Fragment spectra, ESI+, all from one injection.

{"SpectrumId": 1, "SelectedIonMz": 341.1387, "ChargeState": "1+", "msms": [[231.0802,13,"C17H11O+"],[239.0704,24,"C15H11O3+"],[248.0830,14,"C17H12O2+•"],[250.0610,28],[251.0676,24],[263.1071,17,"C18H15O2+ (C2H6O3 lost)"],[265.0843,15],[267.0645,96,"C16H11O4+ (C4H10O lost)"],[268.0698,20],[276.0783,14,"C18H12O3+•"],[282.0885,100,"C17H14O4+•"],[283.0923,14],[291.1006,41],[315.0508,19]]}
Interpretation: Ion formula C20H21O5+; adduct and structure open. Estimated probability 1.00. Eluted at 358 s.

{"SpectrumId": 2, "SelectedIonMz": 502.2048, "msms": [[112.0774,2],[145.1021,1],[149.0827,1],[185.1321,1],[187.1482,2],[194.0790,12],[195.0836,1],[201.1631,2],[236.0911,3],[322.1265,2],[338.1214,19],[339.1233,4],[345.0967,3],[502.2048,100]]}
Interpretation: No confident match or formula. Eluted at 283 s.

{"SpectrumId": 3, "SelectedIonMz": 469.2433, "ChargeState": "1+", "msms": [[93.0707,19,"C7H9+"],[107.0856,25,"C8H11+"],[109.1020,21,"C8H13+"],[112.0749,26],[119.0844,22],[121.1028,18],[133.1024,24],[135.1164,19,"C10H15+"],[147.1172,40,"C11H15+"],[161.1341,19],[163.1486,25,"C12H19+"],[201.1628,22],[203.1793,100,"C15H23+"],[221.1894,22,"C15H25O+"]]}
Interpretation: Ion formula C24H37O9+; adduct and structure open. Estimated probability 0.99. Eluted at 307 s.

{"SpectrumId": 4, "SelectedIonMz": 913.7269, "ChargeState": "1+", "msms": [[164.1519,8],[189.1629,9],[191.1797,54,"C14H23+"],[192.1843,12],[203.1795,44,"C15H23+"],[205.1936,9],[235.1674,12],[249.1857,34,"C16H25O2+"],[275.2028,8],[393.3390,9],[411.3625,100,"C29H47O+"],[412.3667,21],[439.3555,94],[440.3601,33]]}
Interpretation: Ion formula C60H97O6+; adduct and structure open. Estimated probability 0.96. Eluted at 505 s.

{"SpectrumId": 5, "SelectedIonMz": 507.1507, "ChargeState": "1+", "msms": [[109.1025,3],[123.1173,4],[137.1312,3],[149.1330,5,"C11H17+"],[167.1438,2],[275.2712,2],[293.2836,7],[312.0628,4],[315.0502,14,"C16H11O7+"],[316.0534,3],[330.0735,11,"C17H14O7+•"],[345.0968,100,"C18H17O7+"],[346.1014,21],[347.0990,3]]}
Interpretation: Ion C24H27O12+, likely [M+H]+ of C24H26O12; structure open. Estimated probability 0.95. Eluted at 290 s.

{"SpectrumId": 6, "SelectedIonMz": 469.3315, "ChargeState": "1+", "msms": [[107.0867,48],[112.0753,47],[119.0858,82,"C9H11+"],[121.1009,58,"C9H13+"],[133.1010,64,"C10H13+"],[145.1006,63,"C11H13+"],[159.1170,50,"C12H15+"],[185.1319,53,"C14H17+"],[187.1472,85],[199.1487,72,"C15H19+"],[201.1642,100,"C15H21+"],[203.1421,52],[213.1646,50,"C16H21+"],[405.3152,95,"C29H41O+ (CH2O2 + H2O lost)"]]}
Interpretation: Ion formula C30H45O4+; adduct and structure open. Estimated probability 1.00. Eluted at 324 s.

{"SpectrumId": 7, "SelectedIonMz": 457.3681, "ChargeState": "1+", "msms": [[107.0854,28,"C8H11+"],[109.1013,19,"C8H13+"],[121.1000,17],[133.1023,21,"C10H13+"],[135.1176,19,"C10H15+"],[149.1334,22,"C11H17+"],[163.1481,52,"C12H19+"],[177.1638,21,"C13H21+"],[189.1632,41,"C14H21+"],[191.1799,42,"C14H23+"],[203.1802,56,"C15H23+"],[231.2095,24],[411.3620,100,"C29H47O+ (CH2O2 lost)"],[412.3667,41]]}
Interpretation: Ion C30H49O3+, likely [M+H]+ of C30H48O3; structure open. Estimated probability 0.94. Eluted at 504 s.
Possible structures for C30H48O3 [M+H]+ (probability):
  Oleanolic acid, CC1(C)CCC2(C(=O)O)CCC3(C)C(=CCC4C5(C)CCC(O)C(C)(C)C5CCC43C)C2C1 0.30
  Ursolic acid, CC1CCC2(C(=O)O)CCC3(C)C(=CCC4C5(C)CCC(O)C(C)(C)C5CCC43C)C2C1C 0.15
  CC(C)=C1CCC2(C(=O)O)CCC3(C)C(CCC4C5(C)CCC(O)C(C)(C)C5CCC43C)C12 0.08
  28-oxoallobetulin, CC1(C)CCC23CCC4(C)C(CCC5C6(C)CCC(O)C(C)(C)C6CCC54C)C2C1OC3=O 0.04
  Maprounic acid, CC1(C)CCC2(C(=O)O)CC=C3C(C)(CCC4C3(C)CCC3C(C)(C)C(O)CCC43C)C2C1 0.03
  other 0.40

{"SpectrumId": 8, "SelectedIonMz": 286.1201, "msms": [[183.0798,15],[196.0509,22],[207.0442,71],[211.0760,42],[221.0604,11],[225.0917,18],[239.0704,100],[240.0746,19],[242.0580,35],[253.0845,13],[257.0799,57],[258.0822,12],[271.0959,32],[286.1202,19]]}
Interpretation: Unassigned. Eluted at 415 s.

{"SpectrumId": 9, "SelectedIonMz": 441.1741, "ChargeState": "1+", "msms": [[137.0697,6],[153.1269,5,"C10H17O+"],[163.0385,8,"C9H7O3+"],[227.0510,5],[243.0472,12,"C8H12NaO7+"],[245.0626,9,"C8H14NaO7+"],[287.0376,71,"C9H12NaO9+"],[288.0390,9],[289.0533,100,"C9H14NaO9+"],[290.0574,11],[397.1836,18,"C18H30NaO8+ (CO2 lost)"],[438.2238,17],[439.2261,8],[441.1737,57,"C19H30NaO10+ (precursor)"]]}
Interpretation: Ion C19H30NaO10+, likely [M+Na]+ of C19H30O10; structure open. Estimated probability 0.95. Eluted at 233 s.

{"SpectrumId": 10, "SelectedIonMz": 353.2690, "ChargeState": "1+", "msms": [[93.0704,27,"C7H9+"],[95.0849,27,"C7H11+"],[107.0860,33,"C8H11+"],[109.1020,29,"C8H13+"],[121.1011,36,"C9H13+"],[131.0864,32,"C10H11+"],[133.1009,22,"C10H13+"],[135.1172,51,"C10H15+"],[145.1020,18,"C11H13+"],[147.1159,23],[149.1320,31,"C11H17+"],[187.1481,20,"C14H19+"],[243.2095,22],[261.2218,100,"C18H29O+ (C3H8O3 lost)"]]}
Interpretation: Ion C21H37O4+, likely [M+H]+ of C21H36O4; structure open. Class: Fatty Acyls. Estimated probability 0.98. Eluted at 412 s.

{"SpectrumId": 11, "SelectedIonMz": 345.0973, "ChargeState": "1+", "msms": [[133.0648,3,"C9H9O+"],[182.9924,4],[201.0032,3,"C7H5O7+"],[287.0553,4,"C15H11O6+ (C3H6O lost)"],[312.0629,22,"C17H12O6+•"],[313.0666,3],[315.0502,100,"C16H11O7+ (C2H6 lost)"],[316.0536,15],[317.0551,3],[330.0736,16,"C17H14O7+•"],[331.0770,2],[345.0971,30,"C18H17O7+ (precursor)"]]}
Interpretation: [M+H]+, C18H16O7, COc1ccc(-c2cc(=O)c3c(O)c(OC)c(O)c(OC)c3o2)cc1, Nevadensin [level 2]. Eluted at 349 s.

{"SpectrumId": 12, "SelectedIonMz": 521.1075, "ChargeState": "1+", "msms": [[135.0446,43,"C8H7O2+"],[135.1145,26],[139.0382,58,"C7H7O3+"],[147.1188,18],[153.1278,21],[163.0397,37,"C9H7O3+"],[203.1801,15],[221.1886,17],[249.0588,19],[277.0497,28,"C17H9O4+"],[279.0674,16],[295.0599,100,"C17H11O5+"],[296.0638,24],[323.0548,69,"C18H11O6+"]]}
Interpretation: Ion C27H21O11+, likely [M+H]+ of C27H20O11; structure open. Estimated probability 0.91. Eluted at 266 s.
Possible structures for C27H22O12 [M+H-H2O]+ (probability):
  Lithospermic acid, O=C(C=Cc1ccc(O)c2c1C(C(=O)O)C(c1ccc(O)c(O)c1)O2)OC(Cc1ccc(O)c(O)c1)C(=O)O 0.09
  O=C(O)C=Cc1ccc(O)c2c1C(C(=O)OC(Cc1ccc(O)c(O)c1)C(=O)O)C(c1ccc(O)c(O)c1)O2 0.08
  other 0.83

{"SpectrumId": 13, "SelectedIonMz": 723.4955, "ChargeState": "1+", "msms": [[95.0849,7,"C7H11+"],[135.1157,6],[148.9963,14],[183.0412,9,"C5H12O5P+"],[261.2225,9,"C18H29O+"],[263.2368,8,"C18H31O+"],[335.2551,7],[337.2746,9,"C21H37O3+"],[577.5203,7,"C37H69O4+"],[595.4714,6],[597.4883,100,"C39H65O4+"],[598.4921,47],[599.4986,11],[600.5075,6]]}
Interpretation: Ion C41H72O8P+, likely [M+H]+ of C41H71O8P; structure open. Estimated probability 0.98. Eluted at 604 s.
Possible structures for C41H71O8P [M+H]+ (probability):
  CCC=CCC=CCC=CCCCCCCCC(=O)OC(COC(=O)CCCCCCCC=CCC=CCCCCC)COP(=O)(O)OCC 0.47
  other 0.53

{"SpectrumId": 14, "SelectedIonMz": 659.2723, "ChargeState": "1+", "msms": [[166.0870,8,"C9H12NO2+"],[204.0658,32,"C11H10NO3+"],[205.0682,5],[243.1127,22,"C14H15N2O2+"],[255.1128,3],[285.1235,100,"C16H17N2O3+"],[286.1268,18],[301.1184,5,"C16H17N2O4+"],[303.1340,63,"C16H19N2O4+"],[304.1380,13],[325.1192,11,"C18H17N2O4+"],[326.1251,3],[357.1459,4,"C19H21N2O5+"],[358.1516,4]]}
Interpretation: Ion C35H39N4O9+, likely [M+H]+ of C35H38N4O9; structure open. Estimated probability 0.90. Eluted at 296 s.
Possible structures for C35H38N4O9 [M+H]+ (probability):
  COC(=O)C1C(=O)c2c([nH]c(Cc3[nH]c(C=O)c(C)c3CCO)c2C)C1c1[nH]c(C=C2NC(=O)C(C3CO3)=C2C)c(C)c1CCC(=O)O (in silico) 0.20
  other 0.80

{"SpectrumId": 15, "SelectedIonMz": 471.3469, "ChargeState": "1+", "msms": [[119.0842,19],[147.1180,15,"C11H15+"],[159.1173,16,"C12H15+"],[175.1476,20,"C13H19+"],[187.1494,31],[189.1640,36,"C14H21+"],[191.1803,24,"C14H23+"],[201.1636,28,"C15H21+"],[203.1798,42,"C15H23+"],[205.1585,19,"C14H21O+"],[235.1718,19],[409.3477,34,"C29H45O+ (CH2O3 lost)"],[425.3417,31,"C29H45O2+ (CH2O2 lost)"],[471.3461,100,"C30H47O4+ (precursor)"]]}
Interpretation: Ion formula C30H47O4+; adduct and structure open. Estimated probability 1.00. Eluted at 432 s.
Possible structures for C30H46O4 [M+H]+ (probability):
  Gypsogenin, CC1(C)CCC2(C(=O)O)CCC3(C)C(=CCC4C5(C)CCC(O)C(C)(C=O)C5CCC43C)C2C1 0.08
  2-Hydroxy-3-oxo-12-oleanen-28-oic acid, CC1(C)CCC2(C(=O)O)CCC3(C)C(=CCC4C5(C)CC(O)C(=O)C(C)(C)C5CCC43C)C2C1 0.06
  Lantanolic acid, CC1(C)CCC2(C(=O)O)CCC3(C)C(=CCC4C56CCC(O)(OC5)C(C)(C)C6CCC43C)C2C1 0.03
  other 0.83

{"SpectrumId": 16, "SelectedIonMz": 435.1261, "ChargeState": "1+", "msms": [[112.0766,5],[186.0673,6],[187.0727,3],[219.0191,8],[227.0529,9,"C8H12NaO6+"],[237.0280,7],[271.0414,9],[349.1257,23,"C16H22NaO7+ (C3H2O3 lost)"],[373.1214,4],[383.1027,4],[391.1362,92,"C18H24NaO8+ (CO2 lost)"],[392.1411,20],[433.2217,4],[435.1258,100,"C19H24NaO10+ (precursor)"]]}
Interpretation: Ion C19H24NaO10+, likely [M+Na]+ of C19H24O10; structure open. Estimated probability 0.97. Eluted at 269 s.
Possible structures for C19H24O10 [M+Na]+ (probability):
  C=CCc1ccc(OC2OC(COC(=O)CC(=O)O)C(O)C(O)C2O)c(OC)c1 0.34
  other 0.66

{"SpectrumId": 17, "SelectedIonMz": 297.0759, "ChargeState": "1+", "msms": [[103.0544,11,"C8H7+"],[131.0490,34,"C9H7O+"],[177.0676,6],[205.0645,40,"C15H9O+ (C2H4O4 lost)"],[206.0701,6],[221.0602,7,"C15H9O2+ (C2H4O3 lost)"],[223.0754,100,"C15H11O2+ (C2H2O3 lost)"],[224.0782,15],[233.0604,31,"C16H9O2+ (CH2O2 + H2O lost)"],[234.0645,8],[251.0708,71,"C16H11O3+ (CH2O2 lost)"],[252.0736,8],[279.0649,31,"C17H11O4+ (H2O lost)"],[280.0698,7]]}
Interpretation: Ion formula C17H13O5+; adduct and structure open. Estimated probability 1.00. Eluted at 271 s.

{"SpectrumId": 18, "SelectedIonMz": 350.2181, "ChargeState": "1+", "msms": [[85.0290,10,"C4H5O2+"],[93.0691,9,"C7H9+"],[95.0848,10,"C7H11+"],[97.0651,9,"C6H9O+"],[107.0850,21,"C8H11+"],[109.1013,10,"C8H13+"],[127.0324,5],[135.1166,62,"C10H15+"],[145.0479,10],[145.0999,8],[153.1270,100,"C10H17O+"],[154.1312,9],[171.1373,11,"C10H19O2+"],[191.1423,6,"C13H19O+"]]}
Interpretation: Ion C16H32NO7+, likely [M+NH4]+ of C16H28O7; structure open. Estimated probability 0.95. Eluted at 218 s.

{"SpectrumId": 19, "SelectedIonMz": 521.1083, "ChargeState": "1+", "msms": [[135.0445,31,"C8H7O2+"],[137.0247,26],[137.0580,18],[139.0389,97,"C7H7O3+"],[163.0395,45,"C9H7O3+"],[249.0547,88,"C16H9O3+"],[267.0645,17,"C16H11O4+"],[277.0494,58,"C17H9O4+"],[278.0543,26],[295.0595,77,"C17H11O5+"],[323.0554,79,"C18H11O6+"],[324.0554,24],[341.0669,100,"C18H13O7+"],[342.0722,27]]}
Interpretation: Ion C27H21O11+, likely [M+H]+ of C27H20O11; structure open. Estimated probability 0.94. Eluted at 244 s.
Possible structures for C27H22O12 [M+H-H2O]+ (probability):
  Lithospermic acid, O=C(C=Cc1ccc(O)c2c1C(C(=O)O)C(c1ccc(O)c(O)c1)O2)OC(Cc1ccc(O)c(O)c1)C(=O)O 0.09
  O=C(O)C=Cc1ccc(O)c2c1C(C(=O)OC(Cc1ccc(O)c(O)c1)C(=O)O)C(c1ccc(O)c(O)c1)O2 0.08
  other 0.83

{"SpectrumId": 20, "SelectedIonMz": 657.2003, "ChargeState": "1+", "msms": [[127.0391,24,"C6H7O3+"],[181.0494,98,"C9H9O4+"],[182.0534,10],[315.1069,50,"C14H19O8+"],[317.1199,66],[325.0904,12,"C13H18NaO8+"],[338.0928,11],[343.1028,100,"C15H19O9+"],[344.1043,26],[365.0844,87,"C15H18NaO9+"],[366.0866,8],[383.0965,73],[384.1001,14],[657.2017,84,"C27H38NaO17+ (precursor)"]]}
Interpretation: Ion C27H38NaO17+, likely [M+Na]+ of C27H38O17; structure open. Estimated probability 0.91. Eluted at 223 s.

{"SpectrumId": 21, "SelectedIonMz": 711.1691, "ChargeState": "1+", "msms": [[345.0971,10,"C18H17O7+"],[352.0553,3],[365.1370,5,"C20H22NaO5+"],[367.0790,100,"C18H16NaO7+"],[368.0820,20],[369.0859,3],[369.1794,3]]}
Interpretation: Ion formula C36H32NaO14+; adduct and structure open. Estimated probability 0.94. Eluted at 349 s.

{"SpectrumId": 22, "SelectedIonMz": 471.3484, "ChargeState": "1+", "msms": [[107.0856,25,"C8H11+"],[119.0859,37,"C9H11+"],[135.1163,37,"C10H15+"],[147.1176,31,"C11H15+"],[159.1181,29],[175.1505,33],[177.1650,47],[187.1482,38,"C14H19+"],[189.1640,50,"C14H21+"],[201.1645,98,"C15H21+"],[203.1781,38],[205.1594,100,"C14H21O+"],[407.3335,49],[425.3423,25,"C29H45O2+ (CH2O2 lost)"]]}
Interpretation: Ion formula C30H47O4+; adduct and structure open. Estimated probability 1.00. Eluted at 379 s.
Possible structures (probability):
  euscaphic acid, CC1CCC2(C(=O)O)CCC3(C)C(=CCC4C5(C)CC(O)C(O)C(C)(C)C5CCC43C)C2C1(C)O as [M+H-H2O]+ 0.30
  Goreishic acid I, CC1=C2C3=CCC4C5(C)CC(O)C(O)C(C)(C)C5CCC4(C)C3(C)CCC2(C(=O)O)CCC1C as [M+H]+ 0.04
  3-Oxopomolic acid, CC1CCC2(C(=O)O)CCC3(C)C(=CCC4C5(C)CCC(=O)C(C)(C)C5CCC43C)C2C1(C)O as [M+H]+ 0.03
  other 0.63

{"SpectrumId": 23, "SelectedIonMz": 453.3368, "ChargeState": "1+", "msms": [[107.0865,33,"C8H11+"],[119.0854,30,"C9H11+"],[121.1014,26,"C9H13+"],[133.1017,37,"C10H13+"],[145.1023,39,"C11H13+"],[159.1152,45],[173.1331,25,"C13H17+"],[187.1488,56,"C14H19+"],[189.1631,69,"C14H21+"],[201.1633,100,"C15H21+"],[213.1643,29,"C16H21+"],[215.1789,34,"C16H23+"],[219.1728,47],[407.3322,54,"C29H43O+ (CH2O2 lost)"]]}
Interpretation: Ion formula C30H45O3+; adduct and structure open. Estimated probability 1.00. Eluted at 366 s.

{"SpectrumId": 24, "SelectedIonMz": 505.3528, "ChargeState": "1+", "msms": [[107.0857,58,"C8H11+"],[119.0852,45,"C9H11+"],[133.1014,50,"C10H13+"],[145.1009,54,"C11H13+"],[147.1177,53,"C11H15+"],[159.1170,59,"C12H15+"],[161.1325,52,"C12H17+"],[173.1333,66,"C13H17+"],[187.1477,91,"C14H19+"],[199.1480,73,"C15H19+"],[201.1643,96,"C15H21+"],[213.1630,48,"C16H21+"],[405.3152,100,"C29H41O+"],[451.3194,48]]}
Interpretation: Ion C30H49O6+, likely [M+H]+ of C30H48O6; structure open. Estimated probability 0.98. Eluted at 342 s.

{"SpectrumId": 25, "SelectedIonMz": 197.1174, "ChargeState": "1+", "msms": [[91.0543,29,"C7H7+"],[93.0707,11,"C7H9+"],[95.0497,9,"C6H7O+"],[105.0705,56,"C8H9+ (C3H8O3 lost)"],[106.0743,6],[107.0856,32,"C8H11+ (C3H6O3 lost)"],[119.0540,7],[119.0859,10,"C9H11+ (C2H6O3 lost)"],[131.0860,8,"C10H11+ (CH6O3 lost)"],[133.1014,100,"C10H13+ (CH2O2 + H2O lost)"],[134.1030,7],[135.1158,12],[161.0955,20,"C11H13O+ (2 H2O lost)"],[179.1065,32,"C11H15O2+ (H2O lost)"]]}
Interpretation: Loliolide, C11H16O3, [M+H]+, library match (level 2). SMILES CC1(C)CC(O)CC2(C)OC(=O)C=C12. Eluted at 224 s.

{"SpectrumId": 26, "SelectedIonMz": 631.3847, "ChargeState": "1+", "msms": [[133.1021,41,"C10H13+"],[185.1317,32],[187.1475,78,"C14H19+"],[189.1641,32,"C14H21+"],[199.1482,34,"C15H19+"],[201.1635,66,"C15H21+"],[203.1437,41,"C14H19O+"],[213.1631,41,"C16H21+"],[219.1738,42,"C15H23O+"],[405.3169,100,"C29H41O+"],[407.3314,39,"C29H43O+"],[423.3271,63,"C29H43O2+"],[451.3210,49,"C30H43O3+"],[469.3320,38,"C30H45O4+"]]}
Interpretation: Ion formula C36H55O9+; adduct and structure open. Estimated probability 0.97. Eluted at 265 s.

{"SpectrumId": 27, "SelectedIonMz": 315.1234, "ChargeState": "1+", "msms": [[93.0347,16],[103.0562,15],[105.0351,19],[105.0695,20,"C8H9+"],[111.0445,49,"C6H7O2+"],[117.0703,30,"C9H9+"],[121.0645,25,"C8H9O+"],[133.0651,25,"C9H9O+"],[139.0386,100,"C7H7O3+"],[147.0807,75,"C10H11O+"],[148.0877,56,"C10H12O+•"],[149.0600,53,"C9H9O2+"],[149.0943,18],[167.0343,35,"C8H7O4+"]]}
Interpretation: Ion formula C18H19O5+; adduct and structure open. Estimated probability 0.99. Eluted at 365 s.

{"SpectrumId": 28, "SelectedIonMz": 309.2063, "ChargeState": "1+", "msms": [[91.0547,55,"C7H7+"],[105.0697,56,"C8H9+"],[107.0493,68,"C7H7O+"],[107.0863,60,"C8H11+"],[109.0654,49,"C7H9O+"],[117.0699,63,"C9H9+"],[119.0857,100,"C9H11+"],[123.0809,76,"C8H11O+"],[131.0864,61,"C10H11+"],[135.0810,67,"C9H11O+"],[145.1021,61,"C11H13+"],[147.0804,82,"C10H11O+"],[161.0951,49],[273.1837,46]]}
Interpretation: Level 3: related to the [M+H-H2O]+ ion of FA 18:4+1O, CCC=CCC1C(=O)C=CC1CCCCCCCC(=O)O, with +H2O2 (+34.0055 Da). Ion formula C18H29O4+. Probably two hydroxyls across a double bond; the site is not known. The formula is firmer than the structure. Eluted at 339 s.

{"SpectrumId": 29, "SelectedIonMz": 425.1785, "ChargeState": "1+", "msms": [[119.0824,3],[203.0531,4],[243.0501,7,"C10H11O7+"],[245.0628,13,"C8H14NaO7+"],[271.0457,4,"C11H11O8+"],[287.0367,46,"C9H12NaO9+"],[288.0415,7],[289.0531,100,"C9H14NaO9+"],[290.0574,7],[291.0578,3],[381.1886,4,"C18H30NaO7+ (CO2 lost)"],[422.2936,5],[423.2350,55],[425.1776,30,"C19H30NaO9+ (precursor)"]]}
Interpretation: Ion C19H30NaO9+, likely [M+Na]+ of C19H30O9; structure open. Estimated probability 0.93. Eluted at 298 s.
Possible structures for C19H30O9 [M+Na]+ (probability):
  C=CC(C)(CCC=C(C)C)OC1OC(COC(=O)CC(=O)O)C(O)C(O)C1O 0.49
  CC(C)=CCCC(C)=CCOC1OC(COC(=O)CC(=O)O)C(O)C(O)C1O 0.18
  other 0.33

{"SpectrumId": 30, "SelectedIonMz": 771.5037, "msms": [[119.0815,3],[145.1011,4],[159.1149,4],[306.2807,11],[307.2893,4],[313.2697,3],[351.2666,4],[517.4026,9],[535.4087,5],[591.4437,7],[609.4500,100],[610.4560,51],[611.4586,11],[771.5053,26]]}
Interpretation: Unassigned. Eluted at 479 s.

{"SpectrumId": 31, "SelectedIonMz": 312.1235, "ChargeState": "1+", "msms": [[105.0340,6,"C7H5O+"],[117.0333,29,"C8H5O+"],[118.0355,3],[145.0285,100,"C9H5O2+"],[146.0332,9],[147.0327,3],[148.0458,2],[149.0599,44,"C9H9O2+"],[151.0410,3],[163.0384,3],[177.0118,3],[177.0546,98,"C10H9O3+"],[178.0583,6],[198.1315,3]]}
Interpretation: Ion formula C18H18NO4+; adduct and structure open. Estimated probability 1.00. Eluted at 232 s.

{"SpectrumId": 32, "SelectedIonMz": 314.1388, "ChargeState": "1+", "msms": [[91.0541,5,"C7H7+ benzyl/tropylium"],[93.0697,9,"C7H9+"],[103.0538,10,"C8H7+"],[105.0342,6],[112.0773,8],[117.0330,15,"C8H5O+"],[121.0650,65,"C8H9O+"],[122.0679,5],[145.0283,80,"C9H5O2+"],[146.0310,8],[149.0589,29,"C9H9O2+"],[156.0769,5],[177.0544,100,"C10H9O3+ feruloyl acylium"],[178.0581,11]]}
Interpretation: Putatively feruloyltyramine (C18H19NO4, [M+H]+): COc1cc(C=CC(=O)NCCc2ccc(O)cc2)ccc1O. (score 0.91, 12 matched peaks). Eluted at 267 s.

{"SpectrumId": 33, "SelectedIonMz": 291.1956, "ChargeState": "1+", "msms": [[91.0553,49,"C7H7+"],[105.0705,47,"C8H9+"],[107.0492,39,"C7H7O+"],[117.0703,53,"C9H9+"],[119.0855,90,"C9H11+"],[121.0645,47,"C8H9O+"],[131.0854,52,"C10H11+"],[135.0809,65,"C9H11O+"],[145.1007,42,"C11H13+"],[147.0804,100,"C10H11O+"],[149.0972,38,"C10H13O+"],[161.0970,57,"C11H13O+"],[273.1846,46,"C18H25O2+ (H2O lost)"],[291.1950,46,"C18H27O3+ (precursor)"]]}
Interpretation: Ion formula C18H27O3+; adduct and structure open. Estimated probability 0.99. Eluted at 339 s.
Possible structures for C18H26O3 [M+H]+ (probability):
  CCC=CC=C1C(=O)C=CC1CCCCCCCC(=O)O 0.08
  other 0.92

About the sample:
Source given for the study: food metagenome
MS platform: maXis
Study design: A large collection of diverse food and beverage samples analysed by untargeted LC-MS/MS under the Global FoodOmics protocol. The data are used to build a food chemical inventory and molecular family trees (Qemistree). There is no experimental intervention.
Method: dilution 1x
Material: Simple truth organic basil leaves
Project: GFOP - subsets - Qemistree
Keywords: food, global foodomics
